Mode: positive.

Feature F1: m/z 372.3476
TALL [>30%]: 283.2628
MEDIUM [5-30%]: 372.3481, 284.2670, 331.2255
The ion is C22H46NO3+. RT 7.0 min.
Candidates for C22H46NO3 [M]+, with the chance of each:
  2-hexadecanoyloxyethyl-(2-hydroxyethyl)-dimethylazanium, CCCCCCCCCCCCCCCC(=O)OCC[N+](C)(C)CCO 14%
  not listed 86%
Peak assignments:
  m/z 283.2628 C18H35O2+ (loss of C4H11NO)
  m/z 372.3481 precursor

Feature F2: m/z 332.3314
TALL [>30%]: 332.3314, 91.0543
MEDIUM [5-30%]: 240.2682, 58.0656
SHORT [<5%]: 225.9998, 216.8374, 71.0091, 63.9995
The ion is C23H42N+. RT 7.0 min.
Peak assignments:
  m/z 58.0656 C3H8N+
  m/z 91.0543 C7H7+
  m/z 240.2682 C16H34N+ (loss of C7H8)
  m/z 332.3314 precursor

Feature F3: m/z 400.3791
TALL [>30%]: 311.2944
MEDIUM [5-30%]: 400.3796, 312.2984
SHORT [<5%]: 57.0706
The ion is C24H50NO3+. RT 7.8 min.
Candidates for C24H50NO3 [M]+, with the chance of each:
  2-hydroxyethyl-dimethyl-(2-octadecanoyloxyethyl)azanium, CCCCCCCCCCCCCCCCCC(=O)OCC[N+](C)(C)CCO 42%
  not listed 58%
Peak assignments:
  m/z 57.0706 C4H9+
  m/z 311.2944 C20H39O2+ (loss of C4H11NO)
  m/z 400.3796 precursor

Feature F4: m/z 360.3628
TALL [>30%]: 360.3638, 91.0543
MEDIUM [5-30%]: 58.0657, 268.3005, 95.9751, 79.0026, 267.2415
Cetalkonium, CCCCCCCCCCCCCCCC[N+](C)(C)Cc1ccccc1 or a close isomer (C25H46N, [M]+). RT 7.9 min.
Candidates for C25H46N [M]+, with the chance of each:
  Cetalkonium, CCCCCCCCCCCCCCCC[N+](C)(C)Cc1ccccc1 96%
  not listed 4%
Peak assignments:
  m/z 58.0657 C3H8N+
  m/z 91.0543 C7H7+
  m/z 268.3005 C18H38N+ (loss of C7H8)
  m/z 360.3638 precursor

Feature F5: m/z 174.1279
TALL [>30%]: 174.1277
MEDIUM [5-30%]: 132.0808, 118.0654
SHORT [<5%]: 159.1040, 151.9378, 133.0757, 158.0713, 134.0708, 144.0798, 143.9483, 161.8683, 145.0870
C12H16N+; most likely C12H15N as [M+H]+. No structure assigned. RT 9.3 min.
Peak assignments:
  m/z 118.0654 C8H8N+ (loss of C4H8)
  m/z 132.0808 C9H10N+ (loss of C3H6)
  m/z 159.1040 C11H13N+•
  m/z 174.1277 precursor

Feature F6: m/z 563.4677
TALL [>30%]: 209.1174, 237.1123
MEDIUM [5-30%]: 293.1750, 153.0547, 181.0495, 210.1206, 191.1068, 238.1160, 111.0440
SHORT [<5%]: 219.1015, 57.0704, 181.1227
The ion is C35H63O5+. RT 10.4 min.
Peak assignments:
  m/z 57.0704 C4H9+
  m/z 111.0440 C6H7O2+
  m/z 153.0547 C8H9O3+
  m/z 181.0495 C9H9O4+
  m/z 181.1227 C11H17O2+
  m/z 191.1068 C12H15O2+
  m/z 209.1174 C12H17O3+
  m/z 219.1015 C13H15O3+
  m/z 237.1123 C13H17O4+
  m/z 293.1750 C17H25O4+

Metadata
Instrument: Q Exactive
This injection: run type: blank; method: C18 reversed-phase UHPLC, Q Exactive, LC-MS/MS
Title: ONR - Primary - Standards
